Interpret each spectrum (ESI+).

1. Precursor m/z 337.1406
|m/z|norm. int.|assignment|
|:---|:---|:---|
|70.066|6|C4H8N+|
|120.082|7|C8H10N+|
|124.076|5|C7H10NO+|
|204.103|5|C12H14NO2+|
|246.113|5|C14H16NO3+ (C2H5NO3 lost)|
|274.109|5|C15H16NO4+ (CH5NO2 lost)|
|277.118|6|C14H17N2O4+ (C2H4O2 lost)|
|287.104|5|C15H15N2O4+ (CH6O2 lost)|
|291.134|9|C15H19N2O4+ (CH2O2 lost)|
|293.150|8|C15H21N2O4+ (CO2 lost)|
|301.118|6|C16H17N2O4+ (2 H2O lost)|
|302.105|5|C16H16NO5+ (H2O + NH3 lost)|
|305.114|10|C15H17N2O5+ (CH4O lost)|
|319.091|5||
|319.130|28|C16H19N2O5+ (H2O lost)|
|319.167|7||
|320.115|11|C16H18NO6+ (NH3 lost)|
|337.141|100|C16H21N2O6+ precursor|
Composition C16H21N2O6+; not identified further. tR 3.3 min.

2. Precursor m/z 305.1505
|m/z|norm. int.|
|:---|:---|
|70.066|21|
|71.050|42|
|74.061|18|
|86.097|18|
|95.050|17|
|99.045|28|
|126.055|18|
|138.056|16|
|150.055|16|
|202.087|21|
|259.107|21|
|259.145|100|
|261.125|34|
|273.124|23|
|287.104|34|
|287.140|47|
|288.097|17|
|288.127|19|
Unknown. tR 3.3 min.

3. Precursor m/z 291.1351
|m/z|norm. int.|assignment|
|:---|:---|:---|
|99.045|4|C5H7O2+|
|126.056|4|C6H8NO2+|
|138.055|7|C7H8NO2+|
|218.118|3|C13H16NO2+ (C2H3NO2 lost)|
|229.135|3|C14H17N2O+ (CH2O3 lost)|
|230.119|3|C14H16NO2+ (CH3NO2 lost)|
|231.114|6|C13H15N2O2+ (C2H4O2 lost)|
|245.129|7|C14H17N2O2+ (CH2O2 lost)|
|246.112|6|C14H16NO3+ (CH3NO lost)|
|246.150|4||
|247.109|4|C13H15N2O3+ (C2H4O lost)|
|247.144|6|C14H19N2O2+ (CO2 lost)|
|259.108|7|C14H15N2O3+ (CH4O lost)|
|272.075|6||
|273.087|5||
|273.124|15|C15H17N2O3+ (H2O lost)|
|274.109|7|C15H16NO4+ (NH3 lost)|
|291.136|100|C15H19N2O4+ precursor|
Composition C15H19N2O4+; not identified further. tR 3.3 min.

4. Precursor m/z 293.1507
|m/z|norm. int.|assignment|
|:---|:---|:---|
|84.045|4|C4H6NO+|
|104.054|5||
|130.087|8|C6H12NO2+|
|136.076|6|C8H10NO+|
|164.074|4||
|206.118|11|C12H16NO2+ (C3H5NO2 lost)|
|231.150|9|C14H19N2O+ (CH2O3 lost)|
|247.109|3|C13H15N2O3+ (C2H6O lost)|
|247.146|5|C14H19N2O2+ (CH2O2 lost)|
|248.129|4|C14H18NO3+ (CH3NO lost)|
|249.159|4|C14H21N2O2+ (CO2 lost)|
|261.125|4|C14H17N2O3+ (CH4O lost)|
|275.104|8||
|275.140|16|C15H19N2O3+ (H2O lost)|
|276.087|3||
|276.126|3|C15H18NO4+ (NH3 lost)|
|276.164|4||
|293.152|100|C15H21N2O4+ precursor|
Composition C15H21N2O4+; not identified further. tR 3.4 min.

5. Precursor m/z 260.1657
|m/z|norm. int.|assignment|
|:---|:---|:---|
|70.066|2|C4H8N+|
|72.082|2|C4H10N+|
|84.045|2|C4H6NO+|
|84.082|2|C5H10N+|
|86.097|6|C5H12N+|
|96.082|10|C6H10N+|
|100.113|1|C6H14N+|
|110.061|1|C6H8NO+|
|114.092|1|C6H12NO+|
|132.102|1|C6H14NO2+|
|140.071|1|C7H10NO2+|
|148.053|1|C9H8O2+•|
|149.096|2|C10H13O+|
|186.149|2||
|229.098|1||
|242.159|1||
|243.114|2||
|260.165|100|C16H22NO2+ precursor|
Composition C16H22NO2+; not identified further. tR 3.4 min.

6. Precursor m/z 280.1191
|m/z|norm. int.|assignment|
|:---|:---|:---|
|120.081|31|C8H10N+|
|124.076|10|C7H10NO+|
|147.048|12||
|149.025|12|C8H5O3+|
|164.144|15|C11H18N+|
|202.087|12|C12H12NO2+ (C2H6O3 lost)|
|216.102|10|C13H14NO2+ (CH2O2 + H2O lost)|
|220.097|9|C12H14NO3+ (C2H4O2 lost)|
|220.134|11||
|234.113|14|C13H16NO3+ (CH2O2 lost)|
|245.129|12||
|248.092|48|C13H14NO4+ (CH4O lost)|
|261.124|24||
|262.107|46|C14H16NO4+ (H2O lost)|
|262.150|11||
|263.106|13||
|263.140|40||
|280.119|100|C14H18NO5+ precursor|
C14H18NO5+; most likely C14H17NO5 as [M+H]+. No structure assigned. tR 3.4 min.

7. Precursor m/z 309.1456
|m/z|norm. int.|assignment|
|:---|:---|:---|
|120.082|5|C8H10N+|
|124.076|5|C7H10NO+|
|202.123|5|C13H16NO+|
|218.119|5|C13H16NO2+ (C2H5NO3 lost)|
|230.119|6|C14H16NO2+ (CH5NO3 lost)|
|231.115|5|C13H15N2O2+ (C2H6O3 lost)|
|246.113|5|C14H16NO3+ (CH5NO2 lost)|
|247.145|11|C14H19N2O2+ (CH2O3 lost)|
|248.129|7|C14H18NO3+ (CH3NO2 lost)|
|259.109|5|C14H15N2O3+ (CH6O2 lost)|
|263.140|5|C14H19N2O3+ (CH2O2 lost)|
|264.122|6||
|265.155|16|C14H21N2O3+ (CO2 lost)|
|277.119|9|C14H17N2O4+ (CH4O lost)|
|291.099|8||
|291.135|23|C15H19N2O4+ (H2O lost)|
|292.120|10|C15H18NO5+ (NH3 lost)|
|309.146|100|C15H21N2O5+ precursor|
Composition C15H21N2O5+; not identified further. tR 3.4 min.

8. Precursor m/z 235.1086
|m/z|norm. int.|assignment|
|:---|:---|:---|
|130.066|16|C9H8N+|
|132.045|12|C8H6NO+|
|157.076|11|C10H9N2+ (C2H6O3 lost)|
|158.061|40|C10H8NO+ (C2H7NO2 lost)|
|174.128|11||
|175.087|100|C10H11N2O+ (C2H4O2 lost)|
|176.091|8||
|202.123|14||
|203.082|6|C11H11N2O2+ (CH4O lost)|
|217.098|16|C12H13N2O2+ (H2O lost)|
|217.134|7||
|218.082|10|C12H12NO3+ (NH3 lost)|
|218.117|4||
|235.109|53|C12H15N2O3+ precursor|
Composition C12H15N2O3+; not identified further. tR 3.4 min.

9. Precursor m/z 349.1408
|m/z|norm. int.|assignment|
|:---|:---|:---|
|95.050|5|C6H7O+|
|136.076|5|C8H10NO+|
|138.055|5|C7H8NO2+|
|164.072|5|C9H10NO2+|
|215.107|5|C14H15O2+|
|273.125|7|C15H17N2O3+ (C2H4O3 lost)|
|287.140|16|C16H19N2O3+ (CH2O3 lost)|
|289.119|9|C15H17N2O4+ (C2H4O2 lost)|
|303.134|15|C16H19N2O4+ (CH2O2 lost)|
|304.121|8|C16H18NO5+ (CH3NO lost)|
|305.151|7|C16H21N2O4+ (CO2 lost)|
|317.114|8|C16H17N2O5+ (CH4O lost)|
|331.091|5||
|331.130|24|C17H19N2O5+ (H2O lost)|
|331.166|10||
|332.120|6||
|332.192|8||
|349.141|100|C17H21N2O6+ precursor|
Best ion formula, uncertain: C17H21N2O6+. tR 3.4 min.

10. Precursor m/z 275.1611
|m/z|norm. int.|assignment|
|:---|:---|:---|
|72.082|73||
|84.045|65|C4H6NO+|
|85.029|4||
|86.097|73|C5H12N+|
|116.071|9|C5H10NO2+|
|132.102|100|C6H14NO2+|
|133.106|4||
|144.066|32|C6H10NO3+|
|198.113|17|C10H16NO3+ (C2H7NO2 lost)|
|257.128|4||
|258.133|16|C12H20NO5+ (NH3 lost)|
|275.161|12|C12H23N2O5+ precursor|
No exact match. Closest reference: gamma-Glutamylleucine, CC(C)CC(NC(=O)CCC(N)C(=O)O)C(=O)O ([M+H]+ 261.1445), shifted by +14.0157 (+CH2). So [M+H]+ of C12H22N2O5. Likely change: one more CH2 (methylated form or homolog). The formula is firmer than the structure. tR 3.4 min.

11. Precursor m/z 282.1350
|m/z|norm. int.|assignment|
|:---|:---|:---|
|89.061|88|C4H9O2+|
|120.081|16|C8H10N+|
|131.050|15|C9H7O+|
|133.086|34||
|149.061|14|C9H9O2+|
|176.108|17|C11H14NO+|
|182.154|15|C11H20NO+ (C3O4 lost)|
|194.118|16|C11H16NO2+ (C3H4O3 lost)|
|204.103|26|C12H14NO2+ (C2H6O3 lost)|
|208.134|21|C12H18NO2+ (C2H2O3 lost)|
|220.097|18|C12H14NO3+ (C2H6O2 lost)|
|232.096|16|C13H14NO3+ (CH6O2 lost)|
|236.128|18|C13H18NO3+ (CH2O2 lost)|
|250.110|13|C13H16NO4+ (CH4O lost)|
|263.140|29||
|264.123|92|C14H18NO4+ (H2O lost)|
|265.122|25||
|282.136|100|C14H20NO5+ precursor|
C14H20NO5+; most likely C14H19NO5 as [M+H]+. No structure assigned. tR 3.5 min.

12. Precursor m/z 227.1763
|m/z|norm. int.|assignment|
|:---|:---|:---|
|69.071|4|C5H9+|
|86.097|3|C5H12N+|
|96.082|16|C6H10N+|
|100.113|17|C6H14N+|
|113.108|4|C6H13N2+|
|114.092|14|C6H12NO+|
|119.086|5|C9H11+|
|122.097|3|C8H12N+|
|133.102|4||
|136.113|7|C9H14N+ (C3H9NO2 lost)|
|154.123|7|C9H16NO+ (C3H7NO lost)|
|156.102|3|C8H14NO2+ (C4H9N lost)|
|182.082|3||
|182.118|3|C10H16NO2+ (C2H7N lost)|
|209.165|18|C12H21N2O+ (H2O lost)|
|210.114|3||
|210.149|6|C12H20NO2+ (NH3 lost)|
|227.176|100|C12H23N2O2+ precursor|
Composition C12H23N2O2+; not identified further. tR 3.5 min.

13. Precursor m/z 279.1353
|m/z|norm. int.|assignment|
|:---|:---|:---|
|124.076|3|C7H10NO+|
|147.092|62|C9H11N2+|
|148.096|4||
|149.024|5|C8H5O3+|
|202.087|4|C12H12NO2+ (C2H7NO2 lost)|
|216.102|4|C13H14NO2+ (CH5NO2 lost)|
|218.118|4|C13H16NO2+ (CH3NO2 lost)|
|219.113|4|C12H15N2O2+ (C2H4O2 lost)|
|229.098|4|C13H13N2O2+ (CH6O2 lost)|
|233.132|4||
|234.112|6|C13H16NO3+ (CH3NO lost)|
|235.144|3|C13H19N2O2+ (CO2 lost)|
|247.108|11|C13H15N2O3+ (CH4O lost)|
|248.092|5|C13H14NO4+ (CH5N lost)|
|261.124|26|C14H17N2O3+ (H2O lost)|
|262.107|20|C14H16NO4+ (NH3 lost)|
|262.146|3||
|279.136|100|C14H19N2O4+ precursor|
Composition C14H19N2O4+; not identified further. tR 3.5 min.

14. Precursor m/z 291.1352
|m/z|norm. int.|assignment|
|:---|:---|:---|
|84.045|6|C4H6NO+|
|98.061|5|C5H8NO+|
|101.061|10|C5H9O2+|
|126.056|13|C6H8NO2+|
|138.055|42|C7H8NO2+|
|139.059|7||
|144.066|12|C6H10NO3+|
|163.112|11|C11H15O+|
|168.066|8|C8H10NO3+|
|186.077|5|C8H12NO4+|
|231.114|13|C13H15N2O2+ (C2H4O2 lost)|
|245.130|6|C14H17N2O2+ (CH2O2 lost)|
|246.112|8||
|259.110|11|C14H15N2O3+ (CH4O lost)|
|273.088|6||
|273.125|14|C15H17N2O3+ (H2O lost)|
|274.111|6||
|291.136|100|C15H19N2O4+ precursor|
Composition C15H19N2O4+; not identified further. tR 3.5 min.

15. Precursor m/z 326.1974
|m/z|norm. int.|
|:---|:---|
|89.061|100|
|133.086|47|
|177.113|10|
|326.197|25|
Best ion formula, uncertain: C17H28NO5+. tR 3.5 min.

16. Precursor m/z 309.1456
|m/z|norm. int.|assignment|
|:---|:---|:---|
|120.082|5|C8H10N+|
|124.076|5|C7H10NO+|
|192.103|5|C11H14NO2+|
|218.082|4|C12H12NO3+ (C3H9NO2 lost)|
|231.116|5||
|246.114|7|C14H16NO3+ (CH5NO2 lost)|
|249.125|4|C13H17N2O3+ (C2H4O2 lost)|
|263.141|7|C14H19N2O3+ (CH2O2 lost)|
|264.123|8|C14H18NO4+ (CH3NO lost)|
|265.156|4|C14H21N2O3+ (CO2 lost)|
|273.125|7|C15H17N2O3+ (2 H2O lost)|
|274.108|4|C15H16NO4+ (H2O + NH3 lost)|
|277.120|9|C14H17N2O4+ (CH4O lost)|
|291.099|14||
|291.135|28|C15H19N2O4+ (H2O lost)|
|292.083|4||
|292.119|16|C15H18NO5+ (NH3 lost)|
|309.146|100|C15H21N2O5+ precursor|
Composition C15H21N2O5+; not identified further. tR 3.6 min.

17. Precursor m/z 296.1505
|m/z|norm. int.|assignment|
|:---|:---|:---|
|120.082|25|C8H10N+|
|136.062|21||
|149.097|14|C10H13O+|
|165.091|15|C10H13O2+|
|166.086|11|C9H12NO2+|
|191.107|10|C12H15O2+|
|192.103|13|C11H14NO2+|
|208.134|12|C12H18NO2+ (C3H4O3 lost)|
|232.097|10|C13H14NO3+ (C2H8O2 lost)|
|238.107|9|C12H16NO4+ (C3H6O lost)|
|250.145|24|C14H20NO3+ (CH2O2 lost)|
|251.141|9||
|277.155|9||
|278.104|14||
|278.139|11|C15H20NO4+ (H2O lost)|
|278.176|10||
|279.136|14||
|296.151|100|C15H22NO5+ precursor|
C15H22NO5+; most likely C15H21NO5 as [M+H]+. No structure assigned. tR 3.6 min.

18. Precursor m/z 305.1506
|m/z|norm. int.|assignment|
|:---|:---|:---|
|81.071|2|C6H9+|
|84.045|3|C4H6NO+|
|86.097|5|C5H12N+|
|99.045|4|C5H7O2+|
|136.076|3|C8H10NO+|
|146.118|4|C7H16NO2+|
|173.096|2|C12H13O+|
|191.082|3|C10H11N2O2+|
|245.131|5|C14H17N2O2+ (C2H4O2 lost)|
|255.114|2|C15H15N2O2+ (CH6O2 lost)|
|259.107|5|C14H15N2O3+ (C2H6O lost)|
|259.144|3|C15H19N2O2+ (CH2O2 lost)|
|273.124|13|C15H17N2O3+ (CH4O lost)|
|287.103|4||
|287.141|12|C16H19N2O3+ (H2O lost)|
|288.090|3||
|288.127|4||
|305.152|100|C16H21N2O4+ precursor|
Composition C16H21N2O4+; not identified further. tR 3.6 min.

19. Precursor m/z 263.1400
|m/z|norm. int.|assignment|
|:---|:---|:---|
|70.066|3|C4H8N+|
|116.071|6|C5H10NO2+|
|120.081|7|C8H10N+|
|147.081|2|C10H11O+|
|176.108|2|C11H14NO+ (C3H5NO2 lost)|
|203.084|3|C11H11N2O2+ (C3H8O lost)|
|203.121|3||
|204.102|2|C12H14NO2+ (C2H5NO lost)|
|217.134|2|C13H17N2O+ (CH2O2 lost)|
|218.118|3|C13H16NO2+ (CH3NO lost)|
|231.113|14|C13H15N2O2+ (CH4O lost)|
|232.097|3|C13H14NO3+ (CH5N lost)|
|245.058|6||
|245.095|4||
|245.130|25|C14H17N2O2+ (H2O lost)|
|246.111|7||
|246.152|2||
|263.141|100|C14H19N2O3+ precursor|
Composition C14H19N2O3+; not identified further. tR 3.6 min.

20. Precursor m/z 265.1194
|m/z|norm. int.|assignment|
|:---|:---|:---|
|72.082|32|C4H10N+|
|120.081|4|C8H10N+|
|146.061|11|C9H8NO+|
|166.087|6|C9H12NO2+ (C4H5NO2 lost)|
|174.092|4|C11H12NO+ (C2H5NO3 lost)|
|176.108|5|C11H14NO+ (C2H3NO3 lost)|
|192.103|5|C11H14NO2+ (C2H3NO2 lost)|
|204.103|7|C12H14NO2+ (CH3NO2 lost)|
|219.115|5|C12H15N2O2+ (CH2O2 lost)|
|220.098|8|C12H14NO3+ (CH3NO lost)|
|220.133|5||
|233.094|5|C12H13N2O3+ (CH4O lost)|
|234.113|7||
|247.110|24|C13H15N2O3+ (H2O lost)|
|247.146|19||
|248.090|9||
|248.129|14||
|265.120|100|C13H17N2O4+ precursor|
Composition C13H17N2O4+; not identified further. tR 3.6 min.

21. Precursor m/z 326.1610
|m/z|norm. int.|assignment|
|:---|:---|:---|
|70.066|5|C4H8N+|
|88.040|8|C3H6NO2+|
|89.061|100|C4H9O2+|
|133.086|46||
|136.076|5|C8H10NO+|
|177.113|9|C8H17O4+|
|234.113|4|C13H16NO3+ (C3H8O3 lost)|
|262.108|7|C14H16NO4+ (C2H8O2 lost)|
|266.140|11|C14H20NO4+ (C2H4O2 lost)|
|280.119|7|C14H18NO5+ (C2H6O lost)|
|280.155|7|C15H22NO4+ (CH2O2 lost)|
|281.152|4||
|307.130|7||
|308.114|11||
|308.150|6|C16H22NO5+ (H2O lost)|
|308.187|4||
|309.146|7||
|326.162|36|C16H24NO6+ precursor|
C16H24NO6+; most likely C16H23NO6 as [M+H]+. No structure assigned. Likely class: Carboxylic acids and derivatives. tR 3.6 min.

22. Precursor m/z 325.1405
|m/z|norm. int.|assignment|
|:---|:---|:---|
|86.097|13|C5H12N+|
|88.040|12|C3H6NO2+|
|124.076|12|C7H10NO+|
|136.076|14|C8H10NO+|
|191.107|12|C12H15O2+|
|248.092|11|C13H14NO4+ (C2H7NO2 lost)|
|262.109|27|C14H16NO4+ (CH5NO2 lost)|
|266.139|20|C14H20NO4+ (CHNO2 lost)|
|279.135|18|C14H19N2O4+ (CH2O2 lost)|
|280.119|16|C14H18NO5+ (CH3NO lost)|
|280.155|13||
|290.104|14|C15H16NO5+ (H2O + NH3 lost)|
|293.114|19|C14H17N2O5+ (CH4O lost)|
|307.130|43|C15H19N2O5+ (H2O lost)|
|307.166|15||
|308.114|34|C15H18NO6+ (NH3 lost)|
|308.151|11||
|325.141|100|C15H21N2O6+ precursor|
Composition C15H21N2O6+; not identified further. tR 3.6 min.

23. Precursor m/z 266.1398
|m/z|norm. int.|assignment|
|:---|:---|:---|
|72.082|40|C4H10N+|
|124.076|9|C7H10NO+|
|146.060|10|C9H8NO+|
|192.102|17|C11H14NO2+ (C3H6O2 lost)|
|204.103|12|C12H14NO2+ (C2H6O2 lost)|
|206.119|13|C12H16NO2+ (C2H4O2 lost)|
|220.097|14|C12H14NO3+ (C2H6O lost)|
|220.133|11|C13H18NO2+ (CH2O2 lost)|
|222.114|9|C12H16NO3+ (C2H4O lost)|
|234.113|25|C13H16NO3+ (CH4O lost)|
|235.109|9||
|247.109|19||
|247.145|19||
|248.090|21||
|248.129|45|C14H18NO3+ (H2O lost)|
|249.126|17||
|250.108|10|C13H16NO4+ (CH4 lost)|
|266.141|100|C14H20NO4+ precursor|
Composition C14H20NO4+; not identified further. tR 3.6 min.

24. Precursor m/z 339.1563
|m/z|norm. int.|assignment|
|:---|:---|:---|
|84.045|41|C4H6NO+|
|119.050|13|C8H7O+|
|136.076|94|C8H10NO+|
|137.060|46|C8H9O2+|
|144.066|15|C6H10NO3+|
|147.044|14|C9H7O2+|
|179.071|80|C10H11O3+|
|196.098|73|C10H14NO3+|
|202.087|9|C12H12NO2+|
|262.107|10||
|279.135|8|C14H19N2O4+ (C2H4O2 lost)|
|289.120|10|C15H17N2O4+ (CH6O2 lost)|
|307.130|16|C15H19N2O5+ (CH4O lost)|
|321.108|12||
|321.146|20|C16H21N2O5+ (H2O lost)|
|322.093|9||
|322.132|26||
|339.157|100|C16H23N2O6+ precursor|
Composition C16H23N2O6+; not identified further. Likely class: Carboxylic acids and derivatives. tR 3.7 min.

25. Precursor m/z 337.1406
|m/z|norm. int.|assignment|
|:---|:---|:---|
|86.097|6|C5H12N+|
|110.061|5|C6H8NO+|
|124.076|6|C7H10NO+|
|248.129|5|C14H18NO3+ (C2H3NO3 lost)|
|261.125|6|C14H17N2O3+ (C2H4O3 lost)|
|273.122|6|C12H19NO6+•|
|275.140|6|C15H19N2O3+ (CH2O3 lost)|
|277.120|8|C14H17N2O4+ (C2H4O2 lost)|
|287.104|12|C15H15N2O4+ (CH6O2 lost)|
|291.134|11|C15H19N2O4+ (CH2O2 lost)|
|292.120|8|C15H18NO5+ (CH3NO lost)|
|301.120|8|C16H17N2O4+ (2 H2O lost)|
|305.114|18|C15H17N2O5+ (CH4O lost)|
|305.151|11||
|319.129|31|C16H19N2O5+ (H2O lost)|
|319.167|12||
|320.116|9|C16H18NO6+ (NH3 lost)|
|337.141|100|C16H21N2O6+ precursor|
Best ion formula, uncertain: C16H21N2O6+. tR 3.7 min.

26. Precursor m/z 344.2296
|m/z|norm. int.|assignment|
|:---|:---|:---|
|70.066|4||
|86.097|8||
|89.061|100|C4H9O2+|
|130.087|6||
|133.086|58||
|177.113|15|C8H17O4+|
|326.123|4||
|327.202|30|C14H31O8+ (NH3 lost)|
[M+NH4]+ of C14H30O8: heptaethylene glycol, OCCOCCOCCOCCOCCOCCOCCO. tR 3.7 min.
Chance of each structure for C14H30O8 [M+NH4]+: heptaethylene glycol, OCCOCCOCCOCCOCCOCCOCCO, p=0.92; not listed, p=0.08

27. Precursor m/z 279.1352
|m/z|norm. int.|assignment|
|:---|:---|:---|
|124.076|6|C7H10NO+|
|147.092|7|C9H11N2+|
|149.024|6|C8H5O3+|
|163.087|13|C9H11N2O+|
|202.087|6|C12H12NO2+ (C2H7NO2 lost)|
|203.119|8|C12H15N2O+ (C2H4O3 lost)|
|219.116|5||
|220.097|5|C12H14NO3+ (C2H5NO lost)|
|230.081|5|C13H12NO3+ (CH7NO lost)|
|233.132|7||
|234.113|9|C13H16NO3+ (CH3NO lost)|
|247.109|31|C13H15N2O3+ (CH4O lost)|
|248.090|6||
|260.129|6||
|261.125|20|C14H17N2O3+ (H2O lost)|
|261.161|6||
|262.108|15|C14H16NO4+ (NH3 lost)|
|279.136|100|C14H19N2O4+ precursor|
Best ion formula, uncertain: C14H19N2O4+. tR 3.7 min.

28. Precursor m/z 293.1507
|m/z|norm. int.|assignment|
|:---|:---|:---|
|115.076|2|C6H11O2+|
|120.082|2|C8H10N+|
|136.076|4|C8H10NO+|
|146.082|3|C6H12NO3+|
|204.104|2|C12H14NO2+ (C3H7NO2 lost)|
|216.103|3|C13H14NO2+ (C2H7NO2 lost)|
|232.098|3|C13H14NO3+ (C2H7NO lost)|
|233.130|5|C13H17N2O2+ (C2H4O2 lost)|
|234.112|3|C13H16NO3+ (C2H5NO lost)|
|248.128|3|C14H18NO3+ (CH3NO lost)|
|249.159|3|C14H21N2O2+ (CO2 lost)|
|261.126|5|C14H17N2O3+ (CH4O lost)|
|262.107|3|C14H16NO4+ (CH5N lost)|
|275.105|5||
|275.141|20|C15H19N2O3+ (H2O lost)|
|276.090|2||
|276.125|7|C15H18NO4+ (NH3 lost)|
|293.152|100|C15H21N2O4+ precursor|
Composition C15H21N2O4+; not identified further. tR 3.7 min.

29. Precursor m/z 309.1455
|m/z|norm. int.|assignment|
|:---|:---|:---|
|84.046|9|C4H6NO+|
|88.040|15|C3H6NO2+|
|98.061|13|C5H8NO+|
|120.082|15|C8H10N+|
|124.076|8|C7H10NO+|
|138.092|10|C8H12NO+|
|160.076|8|C10H10NO+|
|166.086|8|C9H12NO2+|
|192.102|10|C11H14NO2+|
|246.113|8|C14H16NO3+ (CH5NO2 lost)|
|250.146|12|C14H20NO3+ (CHNO2 lost)|
|264.122|9||
|277.120|16|C14H17N2O4+ (CH4O lost)|
|291.099|16||
|291.135|42|C15H19N2O4+ (H2O lost)|
|292.083|12||
|292.120|19|C15H18NO5+ (NH3 lost)|
|309.147|100|C15H21N2O5+ precursor|
Composition C15H21N2O5+; not identified further. tR 3.8 min.

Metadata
Listed for the study as a whole: Synechococcus, environmental samples
Instrument: Q Exactive
Sample: method: Pos mode, MS2
Dataset: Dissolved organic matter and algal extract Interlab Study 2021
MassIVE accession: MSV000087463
